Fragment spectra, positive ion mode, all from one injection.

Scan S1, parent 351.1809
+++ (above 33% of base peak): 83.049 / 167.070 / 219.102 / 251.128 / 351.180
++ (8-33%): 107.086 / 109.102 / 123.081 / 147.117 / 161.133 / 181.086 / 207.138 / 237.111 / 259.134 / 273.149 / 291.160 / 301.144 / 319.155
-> The ion is C19H27O6+. (p = 0.97). RT 8.5 min.
Peak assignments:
  351.180: C19H27O6+ precursor
  319.155: C18H23O5+ loss of CH4O
  301.144: C18H21O4+ loss of CH6O2
  291.160: C17H23O4+ loss of C2H4O2
  273.149: C17H21O3+ loss of C2H6O3
  259.134: C16H19O3+ loss of C3H8O3
  251.128: C14H19O4+
  237.111: C13H17O4+
  219.102: C13H15O3+
  207.138: C13H19O2+
  181.086: C10H13O3+
  167.070: C9H11O3+
  161.133: C12H17+
  147.117: C11H15+
  109.102: C8H13+
  107.086: C8H11+
  83.049: C5H7O+

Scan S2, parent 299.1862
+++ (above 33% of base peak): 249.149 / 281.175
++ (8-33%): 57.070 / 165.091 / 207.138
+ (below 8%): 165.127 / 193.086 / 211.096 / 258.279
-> The ion is C16H27O5+. (p = 1.00). RT 8.5 min.
Peak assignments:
  281.175: C16H25O4+ loss of H2O
  249.149: C15H21O3+ loss of CH6O2
  207.138: C13H19O2+ loss of C3H8O3
  165.091: C10H13O2+
  57.070: C4H9+

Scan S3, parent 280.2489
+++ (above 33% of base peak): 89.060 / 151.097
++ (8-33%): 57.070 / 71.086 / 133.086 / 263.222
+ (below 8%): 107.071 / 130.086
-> Ion C14H34NO4+, likely [M+NH4]+ of C14H30O4; structure open. Likely class: Organooxygen compounds. (p = 0.97). RT 8.5 min.
Peak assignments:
  263.222: C14H31O4+ loss of NH3
  151.097: C6H15O4+
  107.071: C4H11O3+
  71.086: C5H11+
  57.070: C4H9+
Ranked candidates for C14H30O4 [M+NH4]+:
  2-[2-(2-octoxyethoxy)ethoxy]ethanol, CCCCCCCCOCCOCCOCCO 43%
  not listed 57%

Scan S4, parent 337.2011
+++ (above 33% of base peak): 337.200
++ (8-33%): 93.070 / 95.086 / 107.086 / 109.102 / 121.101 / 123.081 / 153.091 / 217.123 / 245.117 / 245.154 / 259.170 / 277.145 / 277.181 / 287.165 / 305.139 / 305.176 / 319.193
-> The ion is C19H29O5+. (p = 0.93). RT 8.4 min.
Peak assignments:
  337.200: C19H29O5+ precursor
  305.176: C18H25O4+ loss of CH4O
  287.165: C18H23O3+ loss of CH6O2
  277.181: C17H25O3+ loss of C2H4O2
  277.145: C16H21O4+ loss of C3H8O
  259.170: C17H23O2+ loss of C2H6O3
  245.154: C16H21O2+ loss of C3H8O3
  217.123: C14H17O2+
  153.091: C9H13O2+
  121.101: C9H13+
  109.102: C8H13+
  107.086: C8H11+
  95.086: C7H11+
  93.070: C7H9+

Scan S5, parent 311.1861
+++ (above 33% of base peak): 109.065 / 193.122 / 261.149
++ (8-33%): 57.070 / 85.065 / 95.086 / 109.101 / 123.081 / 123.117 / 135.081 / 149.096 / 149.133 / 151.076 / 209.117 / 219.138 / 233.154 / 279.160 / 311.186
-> The ion is C17H27O5+. (p = 1.00). RT 8.4 min.
Peak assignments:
  311.186: C17H27O5+ precursor
  279.160: C16H23O4+ loss of CH4O
  261.149: C16H21O3+ loss of CH6O2
  233.154: C15H21O2+ loss of C2H6O3
  219.138: C14H19O2+ loss of C3H8O3
  209.117: C12H17O3+
  193.122: C12H17O2+
  151.076: C9H11O2+
  149.133: C11H17+
  149.096: C10H13O+
  135.081: C9H11O+
  123.117: C9H15+
  109.101: C8H13+
  109.065: C7H9O+
  95.086: C7H11+
  85.065: C5H9O+
  57.070: C4H9+

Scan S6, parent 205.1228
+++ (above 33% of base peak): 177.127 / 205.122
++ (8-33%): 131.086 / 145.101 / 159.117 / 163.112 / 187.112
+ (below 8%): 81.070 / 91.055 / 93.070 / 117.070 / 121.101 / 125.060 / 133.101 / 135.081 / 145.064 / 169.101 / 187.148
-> The ion is C13H17O2+. (p = 1.00). RT 8.4 min.
Peak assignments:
  205.122: C13H17O2+ precursor
  187.112: C13H15O+ loss of H2O
  177.127: C12H17O+ loss of CO
  169.101: C13H13+ loss of 2 H2O
  163.112: C11H15O+ loss of C2H2O
  159.117: C12H15+ loss of CH2O2
  145.101: C11H13+ loss of C2H4O2
  145.064: C10H9O+ loss of C3H8O
  135.081: C9H11O+ loss of C4H6O
  133.101: C10H13+ loss of C3H4O2
  131.086: C10H11+ loss of C3H6O2
  125.060: C7H9O2+ loss of C6H8
  121.101: C9H13+ loss of C4H4O2
  117.070: C9H9+ loss of C4H8O2
  93.070: C7H9+
  91.055: C7H7+
  81.070: C6H9+

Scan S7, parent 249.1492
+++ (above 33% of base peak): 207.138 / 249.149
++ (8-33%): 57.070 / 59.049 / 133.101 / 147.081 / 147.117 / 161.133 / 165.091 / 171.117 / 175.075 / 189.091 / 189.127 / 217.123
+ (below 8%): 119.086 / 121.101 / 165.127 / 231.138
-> The ion is C15H21O3+. (p = 1.00) Possibly an in-source product of S2. RT 8.5 min.
Peak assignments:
  249.149: C15H21O3+ precursor
  231.138: C15H19O2+ loss of H2O
  217.123: C14H17O2+ loss of CH4O
  207.138: C13H19O2+ loss of C2H2O
  189.127: C13H17O+ loss of C2H4O2
  189.091: C12H13O2+ loss of C3H8O
  175.075: C11H11O2+ loss of C4H10O
  171.117: C13H15+ loss of C2H6O3
  165.127: C11H17O+ loss of C4H4O2
  165.091: C10H13O2+ loss of C5H8O
  161.133: C12H17+ loss of C3H4O3
  147.117: C11H15+
  147.081: C10H11O+
  133.101: C10H13+
  121.101: C9H13+
  119.086: C9H11+
  59.049: C3H7O+
  57.070: C4H9+

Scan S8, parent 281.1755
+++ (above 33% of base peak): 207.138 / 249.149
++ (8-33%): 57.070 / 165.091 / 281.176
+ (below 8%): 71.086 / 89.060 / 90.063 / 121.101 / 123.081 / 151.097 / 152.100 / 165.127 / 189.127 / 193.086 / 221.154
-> The ion is C16H25O4+. (p = 1.00). RT 8.5 min.
Peak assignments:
  281.176: C16H25O4+ precursor
  249.149: C15H21O3+ loss of CH4O
  221.154: C14H21O2+ loss of C2H4O2
  207.138: C13H19O2+ loss of C3H6O2
  165.127: C11H17O+
  165.091: C10H13O2+
  151.097: C6H15O4+
  57.070: C4H9+

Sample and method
Listed for the study as a whole: environmental samples, Synechococcus
Acquired on: Q Exactive
Sample: material: marine DOM extract with 5 ug/mL algae extract added; method: positive mode, Q Exactive, MS2 DDA
Title: DOM LCMS Interlab Ring Trial - Lab 2
